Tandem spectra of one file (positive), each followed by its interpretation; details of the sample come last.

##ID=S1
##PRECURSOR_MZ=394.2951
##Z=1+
85.029 100 C4H5O2+
394.295 39 C23H40NO4+ precursor
150.027 25
149.023 23
59.050 22 C3H7O+
60.081 19 C3H10N+
69.070 17 C5H9+
81.071 17 C6H9+
151.028 14
340.800 11
95.086 7 C7H11+
87.045 6 C4H7O2+
71.086 5 C5H11+
109.102 5 C8H13+
57.071 5 C4H9+
111.117 4 C8H15+
351.877 4
55.055 4
302.868 4
144.103 4
376.305 3
121.102 3
Annotation: Composition C23H40NO4+; not identified further. Likely class: Fatty Acyls. Confidence 0.99. Retention time: 472 s.

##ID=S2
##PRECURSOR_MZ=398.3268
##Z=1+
85.029 100 C4H5O2+
59.050 40 C3H7O+
69.071 37 C5H9+
398.327 36 C23H44NO4+ precursor
111.117 26 C8H15+
60.082 17 C3H10N+
57.071 12 C4H9+
117.091 11 C6H13O2+
71.086 10 C5H11+
85.102 5 C6H13+
129.054 4 C6H9O3+
109.102 4 C8H13+
111.044 4
131.071 3
339.252 3
344.798 3
112.121 3
265.081 3
Annotation: Composition C23H44NO4+; not identified further. Likely class: Fatty Acyls. Confidence 1.00. Retention time: 997 s.

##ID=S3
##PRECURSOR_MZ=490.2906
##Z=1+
104.107 100 C5H14NO+
431.217 95
490.297 40 C22H46NNaO7P+ precursor
146.982 20 C2H5NaO4P+
86.097 18 C5H12N+
285.243 12 C17H33O3+
66.978 11
432.220 9
184.073 8
364.781 7
66.974 4
Annotation: Lipid LPC 14:0 (C22H46NO7P, [M+Na]+), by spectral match. Class: lysophosphatidylcholine. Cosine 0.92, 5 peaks. Retention time: 967 s.

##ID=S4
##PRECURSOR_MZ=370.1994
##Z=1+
229.180 100 C13H25O3+
91.058 37
285.010 23
155.143 12 C10H19O+
73.047 10
230.184 7
355.070 5
71.086 5 C5H11+
173.154 5 C10H21O2+
95.086 5 C7H11+
85.102 4 C6H13+
81.070 4
303.019 4
57.071 3
57.034 3
299.061 3
276.871 3
Annotation: lysophosphatidylethanolamine; LPE 10:0; C15H32NO7P; [M+H]+. Retention time: 230 s.

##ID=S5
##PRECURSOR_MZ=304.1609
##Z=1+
175.119 100 C6H15N4O2+
304.161 50 C11H22N5O5+ precursor
286.151 22
158.092 16 C6H12N3O2+
268.140 15
183.113 12 C9H15N2O2+
84.081 12 C5H10N+
116.071 12 C5H10NO2+
70.066 11 C4H8N+
72.081 10 C4H10N+
114.103 10 C5H12N3+
242.239 10
287.134 10
60.056 10
213.969 9
189.951 7
214.983 6
225.086 6
269.028 6
242.161 5 C10H20N5O2+
267.031 5
225.134 5
Annotation: Likely formula C11H21N5O5 ([M+H]+, ion C11H22N5O5+). Likely class: Carboxylic acids and derivatives. Confidence 0.95. Retention time: 70 s.
Ranked candidates for C11H21N5O5 [M+H]+: gamma-Glutamylarginine, N=C(N)NCCCC(NC(=O)CCC(N)C(=O)O)C(=O)O 0.45 | not listed 0.55

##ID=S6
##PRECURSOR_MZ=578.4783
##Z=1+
578.478 100 C35H64NO5+ precursor
560.469 39 C35H62NO4+
104.107 35 C5H14NO+
542.457 34 C35H60NO3+
524.448 15 C35H58NO2+
301.141 6
561.471 5
191.180 5 C14H23+
338.266 4
91.058 4
60.045 4 C2H6NO+
90.056 3 C3H8NO2+
81.071 3 C6H9+
229.196 3 C17H25+
121.101 2 C9H13+
95.086 2 C7H11+
Annotation: Likely formula C35H63NO5 ([M+H]+, ion C35H64NO5+). Confidence 0.92. Retention time: 1079 s.

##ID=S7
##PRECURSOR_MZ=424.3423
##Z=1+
85.029 100 C4H5O2+
424.343 37 C25H46NO4+ precursor
59.050 36 C3H7O+
60.082 17 C3H10N+
69.071 8 C5H9+
365.194 7
83.086 7 C6H11+
117.091 7 C6H13O2+
97.102 6 C7H13+
101.060 4
89.060 4
144.102 3
111.117 3
Annotation: Composition C25H46NO4+; not identified further. Likely class: Fatty Acyls. Confidence 0.99. Retention time: 1001 s.

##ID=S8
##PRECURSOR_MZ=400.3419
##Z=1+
85.029 100 C4H5O2+
400.342 37 C23H46NO4+ precursor
60.082 14 C3H10N+
341.268 9
168.077 5
127.033 4
239.237 4
Annotation: Composition C23H46NO4+; not identified further. Likely class: Fatty Acyls. Confidence 1.00. Retention time: 1136 s.

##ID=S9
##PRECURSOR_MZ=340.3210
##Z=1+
74.061 100 C3H8NO+
340.322 20 C21H42NO2+ precursor
91.058 13
59.050 8 C3H7O+
172.960 8
57.071 8 C4H9+
298.873 7
95.086 7 C7H11+
81.071 7 C6H9+
272.874 6
109.102 6 C8H13+
302.868 6
69.070 6 C5H9+
97.102 5 C7H13+
269.894 5
83.086 4
104.107 3
Annotation: Likely formula C21H41NO2 ([M+H]+, ion C21H42NO2+). Confidence 0.80. Retention time: 1195 s.

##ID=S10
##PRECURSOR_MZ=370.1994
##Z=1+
229.180 100 C13H25O3+
91.058 55
285.010 36
73.048 14
62.061 13 C2H8NO+
355.071 7
268.978 7
303.019 6
230.183 5
198.185 5 C12H24NO+
155.010 5 C3H8O5P+
155.143 5 C10H19O+
299.062 5
276.870 4
59.050 3
Annotation: Level 3: LPE 10:0 | C15H32NO7P | [M+H]+. Retention time: 275 s.

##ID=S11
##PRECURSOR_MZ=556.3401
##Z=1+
184.073 100 C5H15NO4P+
104.107 65 C5H14NO+
86.097 10 C5H12N+
538.329 4
Annotation: Level 3: LPC 21:5 | C29H50NO7P | [M+H]+. Retention time: 1257 s.

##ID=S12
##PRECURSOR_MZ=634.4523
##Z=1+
89.060 100 C4H9O2+
133.086 66 C6H13O3+
71.086 44 C5H11+
291.231 32
85.102 24 C6H13+
247.206 21 C17H27O+
121.065 16 C8H9O+
57.071 14 C4H9+
184.074 9
541.125 6
177.112 6 C8H17O4+
479.131 6
104.107 6
87.045 6 C4H7O2+
165.090 5
309.204 5
455.013 5
131.070 5 C6H11O3+
475.123 4
296.954 4
76.902 4
57.059 4
Annotation: Composition C33H64NO10+; not identified further. Confidence 1.00. Retention time: 1216 s.

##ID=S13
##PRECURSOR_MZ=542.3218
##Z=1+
483.248 100 C23H41NaO7P+
104.107 97 C5H14NO+
146.982 29 C2H5NaO4P+
59.050 22 C3H7O+
86.097 19 C5H12N+
337.273 11 C19H38NaO3+
484.251 10
101.060 9 C5H9O2+
117.091 5 C6H13O2+
Annotation: Likely formula C26H50NO7P ([M+Na]+, ion C26H50NNaO7P+). Likely class: Glycerophospholipids. Confidence 0.97. Retention time: 1297 s.

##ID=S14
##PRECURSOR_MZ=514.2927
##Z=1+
221.950 100
277.977 55
471.148 51
373.273 39
218.940 38
453.137 35
67.055 29 C5H7+
81.070 25 C6H9+
451.122 25
93.070 24 C7H9+
91.055 22 C7H7+
131.086 22 C10H11+
95.086 20 C7H11+
59.050 20 C3H7O+
79.055 19 C6H7+
299.135 19
129.055 18 C6H9O3+
107.086 16 C8H11+
469.135 15
121.101 14 C9H13+
145.101 14 C11H13+
117.070 14 C9H9+
Annotation: LPE 21:5, C26H44NO7P, [M+H]+; lysophosphatidylethanolamine by its class-specific fragments. Retention time: 1312 s.

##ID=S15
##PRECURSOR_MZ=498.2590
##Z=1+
455.218 100 C21H37NaO7P+
120.966 42
59.050 34 C3H7O+
101.060 30 C5H9O2+
164.008 29 C2H8NNaO4P+
274.952 28
335.259 28 C21H35O3+
357.240 21 C21H34NaO3+
104.107 18 C5H14NO+
89.060 17 C4H9O2+
437.207 15 C21H35NaO6P+
336.803 14
71.086 13 C5H11+
57.071 12 C4H9+
456.220 11
184.074 11
87.045 6 C4H7O2+
117.091 6 C6H13O2+
145.998 6 C2H6NNaO3P+
455.157 5
256.943 5
195.003 5 C3H9NaO6P+
Annotation: Composition C23H42NNaO7P+; not identified further. Likely class: Glycerophospholipids. Confidence 0.97. Retention time: 1159 s.

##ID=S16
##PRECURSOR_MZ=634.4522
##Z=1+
89.060 100 C4H9O2+
133.086 62 C6H13O3+
71.086 26 C5H11+
291.233 25 C19H31O2+
247.205 21
87.045 12 C4H7O2+
121.065 11 C8H9O+
85.102 10 C6H13+
165.091 9
400.043 8
57.071 8 C4H9+
104.107 8
184.073 7
595.077 7
342.827 6
350.777 6
365.881 6
57.902 5
57.047 5
Annotation: Composition C33H64NO10+; not identified further. Confidence 1.00. Retention time: 1255 s.

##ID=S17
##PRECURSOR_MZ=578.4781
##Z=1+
578.478 100 C35H64NO5+ precursor
560.468 31 C35H62NO4+
542.457 26 C35H60NO3+
524.448 9 C35H58NO2+
191.179 6 C14H23+
60.045 6 C2H6NO+
561.470 6
543.460 4
338.269 4 C20H36NO3+
104.108 4 C5H14NO+
102.055 3 C4H8NO2+
90.055 3 C3H8NO2+
135.117 3 C10H15+
95.086 3 C7H11+
352.282 3
109.102 3 C8H13+
67.003 2 H3O4+
120.066 2 C4H10NO3+
176.128 2 C8H18NO3+
149.133 2 C11H17+
507.422 2 C35H55O2+
163.148 2 C12H19+
Annotation: Likely formula C35H63NO5 ([M+H]+, ion C35H64NO5+). Confidence 0.99. Retention time: 1017 s.

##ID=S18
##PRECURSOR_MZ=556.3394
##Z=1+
184.073 100 C5H15NO4P+
104.107 60 C5H14NO+
89.060 28
133.086 17
86.097 9 C5H12N+
59.050 9 C3H7O+
101.060 8 C5H9O2+
556.347 7 C29H51NO7P+ precursor
409.229 4
Annotation: Level 3: LPC 21:5 | C29H50NO7P | [M+H]+. The chain is known only by its carbons and double bonds. Retention time: 1297 s.

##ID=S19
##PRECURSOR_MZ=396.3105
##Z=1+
85.029 100 C4H5O2+
396.311 35 C23H42NO4+ precursor
60.082 17 C3H10N+
69.071 10 C5H9+
111.117 5 C8H15+
83.086 4 C6H11+
97.102 4 C7H13+
144.102 4
Annotation: Composition C23H42NO4+; not identified further. Confidence 1.00. Retention time: 634 s.

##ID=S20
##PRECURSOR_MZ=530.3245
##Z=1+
184.074 100 C5H15NO4P+
104.107 71 C5H14NO+
86.097 11 C5H12N+
60.082 4 C3H10N+
512.316 4
Annotation: Lipid: LPC 19:4 (C27H48NO7P, [M+H]+). Retention time: 1042 s.

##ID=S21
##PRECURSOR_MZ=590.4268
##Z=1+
89.060 100
133.086 56
104.107 42
71.086 34 C5H11+
247.206 26 C17H27O+
85.102 25 C6H13+
291.232 21 C19H31O2+
121.065 19 C8H9O+
177.112 16
87.045 10 C4H7O2+
57.071 9 C4H9+
488.208 7
165.092 7 C10H13O2+
139.016 6
464.313 5
395.947 5
147.081 5 C10H11O+
554.050 5
398.443 4
497.111 4
530.821 4
188.890 4
Annotation: Composition C31H60NO9+; not identified further. Likely class: Phenol ethers. Confidence 1.00. Retention time: 1194 s.

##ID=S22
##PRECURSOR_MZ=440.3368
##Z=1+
85.029 100 C4H5O2+
440.337 92 C25H46NO5+ precursor
60.082 24 C3H10N+
81.070 19 C6H9+
59.050 16 C3H7O+
157.050 16 C7H9O4+
101.060 13 C5H9O2+
95.086 12 C7H11+
139.015 12
258.910 9
98.984 8
121.101 7 C9H13+
243.211 7
144.102 6 C7H14NO2+
69.070 6 C5H9+
67.055 6 C5H7+
135.117 5 C10H15+
115.075 5 C6H11O2+
107.086 5 C8H11+
109.101 5 C8H13+
93.070 5 C7H9+
Annotation: acylcarnitine; CAR 18:2;O; C25H45NO5; [M+H]+. Retention time: 412 s.

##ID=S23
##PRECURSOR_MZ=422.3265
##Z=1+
85.029 100 C4H5O2+
422.327 52 C25H44NO4+ precursor
60.082 26 C3H10N+
81.070 12 C6H9+
95.086 11 C7H11+
157.050 9 C7H9O4+
83.086 7 C6H11+
67.055 7 C5H7+
144.102 6 C7H14NO2+
121.101 6 C9H13+
109.101 6 C8H13+
69.070 6 C5H9+
93.070 5 C7H9+
89.060 5
107.086 5 C8H11+
135.117 4 C10H15+
219.211 4
97.102 4
243.211 3
57.071 3
101.060 3
149.096 3
Annotation: Composition C25H44NO4+; not identified further. Likely class: Fatty Acyls. Confidence 1.00. Retention time: 836 s.

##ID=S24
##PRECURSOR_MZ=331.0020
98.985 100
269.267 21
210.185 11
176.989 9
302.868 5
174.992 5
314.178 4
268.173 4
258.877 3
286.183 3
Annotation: Unassigned. Retention time: 114 s.

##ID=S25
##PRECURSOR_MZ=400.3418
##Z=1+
85.029 100 C4H5O2+
400.342 37 C23H46NO4+ precursor
60.082 14 C3H10N+
168.077 8
341.268 8
127.033 6
239.237 3
Annotation: Composition C23H46NO4+; not identified further. Likely class: Fatty Acyls. Confidence 1.00. Retention time: 1114 s.

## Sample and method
Species: Bathymodiolus childressi
MS platform: Q Exactive
Preparation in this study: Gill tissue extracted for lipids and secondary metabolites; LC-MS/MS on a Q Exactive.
Sample metadata: material: gill tissue
Title: Bathymodiolus comp
